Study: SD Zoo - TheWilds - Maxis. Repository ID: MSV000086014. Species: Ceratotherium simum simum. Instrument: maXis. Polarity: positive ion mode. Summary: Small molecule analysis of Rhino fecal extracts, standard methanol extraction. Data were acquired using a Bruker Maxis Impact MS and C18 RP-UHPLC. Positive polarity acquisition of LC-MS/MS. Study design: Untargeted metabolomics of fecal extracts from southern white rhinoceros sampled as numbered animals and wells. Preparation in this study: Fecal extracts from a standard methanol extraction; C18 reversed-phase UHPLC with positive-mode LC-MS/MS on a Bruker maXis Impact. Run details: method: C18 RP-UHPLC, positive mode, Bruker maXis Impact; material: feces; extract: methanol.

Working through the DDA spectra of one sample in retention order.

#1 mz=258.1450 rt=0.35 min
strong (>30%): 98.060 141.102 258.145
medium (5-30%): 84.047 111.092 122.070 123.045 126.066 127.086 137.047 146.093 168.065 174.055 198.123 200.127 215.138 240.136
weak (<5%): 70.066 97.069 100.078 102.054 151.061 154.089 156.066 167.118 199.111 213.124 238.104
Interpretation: Formula only (level 4): C11H19N3O4, [M+H]+.
Peak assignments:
m/z 258.145 precursor
m/z 240.136 C11H18N3O3+ (H2O lost)
m/z 215.138 C10H19N2O3+ (HNCO lost)
m/z 213.124 C10H17N2O3+ (CH3NO lost)
m/z 200.127 C10H18NO3+ (CH2N2O lost)
m/z 198.123 C9H16N3O2+ (C2H4O2 lost)
m/z 168.065 C8H10NO3+ (C3H10N2O lost)
m/z 167.118 C9H15N2O+ (C2H5NO3 lost)
m/z 156.066 C7H10NO3+
m/z 146.093 C5H12N3O2+
m/z 141.102 C7H13N2O+
m/z 127.086 C6H11N2O+
m/z 126.066 C5H8N3O+
m/z 111.092 C6H11N2+
m/z 102.054 C4H8NO2+
m/z 98.060 C5H8NO+
m/z 70.066 C4H8N+

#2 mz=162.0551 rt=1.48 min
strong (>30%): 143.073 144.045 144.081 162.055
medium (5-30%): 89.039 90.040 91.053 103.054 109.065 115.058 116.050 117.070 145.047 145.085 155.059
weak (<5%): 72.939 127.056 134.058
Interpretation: Ion C9H8NO2+, likely [M+H]+ of C9H7NO2; structure open. Confidence 0.99.
Peak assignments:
m/z 162.055 precursor
m/z 144.045 C9H6NO+ (H2O lost)
m/z 116.050 C8H6N+ (CH2O2 lost)
m/z 103.054 C8H7+ (CHNO2 lost)
m/z 91.053 C7H7+ (C2HNO2 lost)
m/z 89.039 C7H5+ (C2H3NO2 lost)
Possible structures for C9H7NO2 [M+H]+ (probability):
0.08 2,8-Quinolinediol, O=c1ccc2cccc(O)c2[nH]1
0.08 quinoline-2,6-diol, Oc1ccc2nc(O)ccc2c1
0.06 2,4-Quinolinediol, Oc1cc(O)c2ccccc2n1
0.05 1,5-isoquinolinediol, O=c1[nH]ccc2c(O)cccc12
0.04 7-hydroxy-1H-quinolin-2-one, O=c1ccc2ccc(O)cc2[nH]1
0.69 not listed

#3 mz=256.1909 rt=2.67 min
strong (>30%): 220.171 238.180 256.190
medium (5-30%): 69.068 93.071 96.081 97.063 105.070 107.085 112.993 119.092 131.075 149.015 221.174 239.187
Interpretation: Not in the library, but it fragments like delta-Undecalactone (CCCCCCC1CCCC(=O)O1) offset by +71.0371 = +C3H5NO. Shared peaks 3, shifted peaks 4. Formula C14H25NO3, [M+H]+. The link is tentative.
Peak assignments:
m/z 256.190 precursor
m/z 238.180 C14H24NO2+ (H2O lost)
m/z 220.171 C14H22NO+ (2 H2O lost)
m/z 107.085 C8H11+
m/z 93.071 C7H9+

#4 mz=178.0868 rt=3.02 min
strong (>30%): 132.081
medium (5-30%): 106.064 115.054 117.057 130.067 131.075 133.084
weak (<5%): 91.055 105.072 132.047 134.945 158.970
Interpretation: Ion C10H12NO2+, likely [M+H]+ of C10H11NO2; structure open. Confidence 1.00.
Peak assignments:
m/z 132.081 C9H10N+ (CH2O2 lost)
m/z 130.067 C9H8N+ (CH4O2 lost)
m/z 115.054 C9H7+ (CH5NO2 lost)
m/z 106.064 C7H8N+ (C3H4O2 lost)
m/z 91.055 C7H7+ (C3H5NO2 lost)
Possible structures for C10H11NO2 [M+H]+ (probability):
0.44 1,2,3,4-tetrahydroquinoline-2-carboxylic acid, O=C(O)C1CCc2ccccc2N1
0.04 1,2,3,4-tetrahydroquinolin-2-yl formate, O=COC1CCc2ccccc2N1
0.52 not listed

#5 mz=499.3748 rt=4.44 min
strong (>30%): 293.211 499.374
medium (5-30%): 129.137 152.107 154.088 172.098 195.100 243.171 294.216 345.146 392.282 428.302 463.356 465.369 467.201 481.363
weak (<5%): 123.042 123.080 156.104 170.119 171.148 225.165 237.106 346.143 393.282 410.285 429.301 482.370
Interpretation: The ion is C27H51N2O6+. Confidence 0.95.
Peak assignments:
m/z 499.374 precursor
m/z 481.363 C27H49N2O5+ (H2O lost)
m/z 463.356 C27H47N2O4+ (2 H2O lost)
m/z 428.302 C23H42NO6+ (C4H9N lost)
m/z 293.211 C18H29O3+
m/z 243.171 C12H23N2O3+
m/z 225.165 C17H21+
m/z 195.100 C6H15N2O5+
m/z 172.098 C8H14NO3+
m/z 171.148 C9H19N2O+
m/z 170.119 C9H16NO2+
m/z 152.107 C9H14NO+
m/z 123.080 C8H11O+

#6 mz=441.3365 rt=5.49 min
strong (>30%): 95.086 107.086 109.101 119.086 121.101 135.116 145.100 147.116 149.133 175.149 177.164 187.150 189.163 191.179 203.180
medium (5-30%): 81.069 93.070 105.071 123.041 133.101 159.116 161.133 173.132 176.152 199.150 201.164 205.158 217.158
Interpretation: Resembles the [M+H]+ spectrum of Platanic acid (CC(=O)C1CCC2(C(=O)O)CCC3(C)C(CCC4C5(C)CCC(O)C(C)(C)C5CCC43C)C12, m/z 459.3469); the precursor differs by -H2O. (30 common, 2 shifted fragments) Ion formula C29H45O3+. The scaffold is a hypothesis.
Peak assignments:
m/z 205.158 C14H21O+
m/z 203.180 C15H23+
m/z 201.164 C15H21+
m/z 191.179 C14H23+
m/z 189.163 C14H21+
m/z 187.150 C14H19+
m/z 177.164 C13H21+
m/z 175.149 C13H19+
m/z 173.132 C13H17+
m/z 161.133 C12H17+
m/z 159.116 C12H15+
m/z 149.133 C11H17+
m/z 147.116 C11H15+
m/z 145.100 C11H13+
m/z 135.116 C10H15+
m/z 133.101 C10H13+
m/z 121.101 C9H13+
m/z 119.086 C9H11+
m/z 109.101 C8H13+
m/z 107.086 C8H11+
m/z 105.071 C8H9+
m/z 95.086 C7H11+
m/z 93.070 C7H9+
m/z 81.069 C6H9+

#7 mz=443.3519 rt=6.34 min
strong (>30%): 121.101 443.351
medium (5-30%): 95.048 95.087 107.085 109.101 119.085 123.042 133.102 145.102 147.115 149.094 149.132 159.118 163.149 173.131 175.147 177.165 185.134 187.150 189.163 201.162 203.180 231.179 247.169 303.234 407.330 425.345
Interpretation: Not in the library, but it fragments like Soyaspongenol C (CC1(C)C=CC2(C)CCC3(C)C(=CCC4C5(C)CCC(O)C(C)(CO)C5CCC43C)C2C1) offset by +1.9793 = +O -CH2. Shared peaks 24, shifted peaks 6. That gives C29H46O3 ([M+H]+). The formula is firmer than the structure.
Peak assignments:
m/z 443.351 precursor
m/z 425.345 C29H45O2+ (H2O lost)
m/z 203.180 C15H23+
m/z 189.163 C14H21+
m/z 187.150 C14H19+
m/z 177.165 C13H21+
m/z 175.147 C13H19+
m/z 163.149 C12H19+
m/z 159.118 C12H15+
m/z 149.132 C11H17+
m/z 145.102 C11H13+
m/z 133.102 C10H13+
m/z 121.101 C9H13+
m/z 119.085 C9H11+
m/z 109.101 C8H13+
m/z 107.085 C8H11+
m/z 95.087 C7H11+
m/z 95.048 C6H7O+

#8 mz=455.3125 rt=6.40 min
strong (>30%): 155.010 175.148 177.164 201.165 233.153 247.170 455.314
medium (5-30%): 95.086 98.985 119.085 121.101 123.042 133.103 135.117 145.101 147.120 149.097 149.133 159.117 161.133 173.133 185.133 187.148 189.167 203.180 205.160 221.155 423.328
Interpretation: The ion is C27H44NaO4+. Another ion of the same compound would help confirm this. Confidence 0.95.
Peak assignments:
m/z 455.314 precursor
m/z 247.170 C16H23O2+
m/z 221.155 C14H21O2+
m/z 205.160 C14H21O+
m/z 203.180 C15H23+
m/z 201.165 C15H21+
m/z 187.148 C14H19+
m/z 185.133 C14H17+
m/z 177.164 C13H21+
m/z 175.148 C13H19+
m/z 173.133 C13H17+
m/z 161.133 C12H17+
m/z 159.117 C12H15+
m/z 149.133 C11H17+
m/z 149.097 C10H13O+
m/z 145.101 C11H13+
m/z 135.117 C10H15+
m/z 121.101 C9H13+
m/z 119.085 C9H11+
m/z 95.086 C7H11+

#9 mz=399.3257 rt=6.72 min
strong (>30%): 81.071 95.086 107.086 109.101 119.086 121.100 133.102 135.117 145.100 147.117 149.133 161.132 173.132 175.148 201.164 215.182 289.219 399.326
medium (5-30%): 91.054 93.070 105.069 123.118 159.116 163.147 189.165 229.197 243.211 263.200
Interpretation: The ion is C27H43O2+. Confidence 1.00.
Peak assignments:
m/z 399.326 precursor
m/z 289.219 C19H29O2+
m/z 263.200 C17H27O2+
m/z 243.211 C18H27+
m/z 229.197 C17H25+
m/z 215.182 C16H23+
m/z 201.164 C15H21+
m/z 189.165 C14H21+
m/z 175.148 C13H19+
m/z 173.132 C13H17+
m/z 163.147 C12H19+
m/z 161.132 C12H17+
m/z 159.116 C12H15+
m/z 149.133 C11H17+
m/z 147.117 C11H15+
m/z 145.100 C11H13+
m/z 135.117 C10H15+
m/z 133.102 C10H13+
m/z 123.118 C9H15+
m/z 121.100 C9H13+
m/z 119.086 C9H11+
m/z 109.101 C8H13+
m/z 107.086 C8H11+
m/z 105.069 C8H9+
m/z 95.086 C7H11+
m/z 93.070 C7H9+
m/z 91.054 C7H7+
m/z 81.071 C6H9+

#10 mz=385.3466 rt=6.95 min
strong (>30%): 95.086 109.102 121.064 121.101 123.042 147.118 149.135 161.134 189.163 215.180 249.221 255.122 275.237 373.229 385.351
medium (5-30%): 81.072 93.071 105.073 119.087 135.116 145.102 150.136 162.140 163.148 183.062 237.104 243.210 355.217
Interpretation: The ion is C27H45O+. Confidence 0.94.
Peak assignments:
m/z 385.351 precursor
m/z 275.237 C19H31O+
m/z 249.221 C17H29O+
m/z 243.210 C18H27+
m/z 215.180 C16H23+
m/z 189.163 C14H21+
m/z 163.148 C12H19+
m/z 161.134 C12H17+
m/z 147.118 C11H15+
m/z 145.102 C11H13+
m/z 135.116 C10H15+
m/z 121.101 C9H13+
m/z 121.064 C8H9O+
m/z 119.087 C9H11+
m/z 109.102 C8H13+
m/z 95.086 C7H11+
m/z 93.071 C7H9+

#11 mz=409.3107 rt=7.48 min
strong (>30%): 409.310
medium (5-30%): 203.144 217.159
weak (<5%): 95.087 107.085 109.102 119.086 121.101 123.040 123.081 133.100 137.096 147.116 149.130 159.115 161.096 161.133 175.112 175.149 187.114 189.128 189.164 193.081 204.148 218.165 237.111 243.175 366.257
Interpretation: Ion C28H41O2+, likely [M+H]+ of C28H40O2; structure open. Confidence 0.92.
Peak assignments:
m/z 409.310 precursor
m/z 243.175 C17H23O+
m/z 217.159 C15H21O+
m/z 203.144 C14H19O+
m/z 189.164 C14H21+
m/z 189.128 C13H17O+
m/z 187.114 C13H15O+
m/z 175.149 C13H19+
m/z 175.112 C12H15O+
m/z 161.133 C12H17+
m/z 161.096 C11H13O+
m/z 147.116 C11H15+
m/z 137.096 C9H13O+
m/z 133.100 C10H13+
m/z 123.081 C8H11O+
m/z 121.101 C9H13+
m/z 119.086 C9H11+
m/z 109.102 C8H13+
m/z 107.085 C8H11+
m/z 95.087 C7H11+
Possible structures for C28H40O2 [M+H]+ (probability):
0.25 CC1CC(=O)CC2(C)C1CCC1(C)C2CC=C2C3=C(CCC(C)(C)C3=O)CCC21C
0.13 CC1(C)CC(=O)C2=C(C1)C1=CCC3C(C)(CCC4C(C)(C)C(=O)CCC43C)C1CC2
0.62 not listed

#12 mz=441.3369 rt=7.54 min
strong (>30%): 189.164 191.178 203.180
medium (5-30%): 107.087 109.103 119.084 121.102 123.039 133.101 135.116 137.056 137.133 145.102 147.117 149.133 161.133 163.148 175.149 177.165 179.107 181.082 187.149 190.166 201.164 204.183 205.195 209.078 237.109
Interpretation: Level 3: related to the [M+H-H2O]+ ion of Oleanolic acid, CC1(C)CCC2(C(=O)O)CCC3(C)C(=CCC4C5(C)CCC(O)C(C)(C)C5CCC43C)C2C1, with +O -CH2 (+1.9793 Da). 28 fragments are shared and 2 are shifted. That gives C29H45O3+. The formula is firmer than the structure.
Peak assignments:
m/z 205.195 C15H25+
m/z 203.180 C15H23+
m/z 201.164 C15H21+
m/z 191.178 C14H23+
m/z 189.164 C14H21+
m/z 187.149 C14H19+
m/z 177.165 C13H21+
m/z 175.149 C13H19+
m/z 163.148 C12H19+
m/z 161.133 C12H17+
m/z 149.133 C11H17+
m/z 147.117 C11H15+
m/z 137.133 C10H17+
m/z 135.116 C10H15+
m/z 133.101 C10H13+
m/z 121.102 C9H13+
m/z 109.103 C8H13+
m/z 107.087 C8H11+
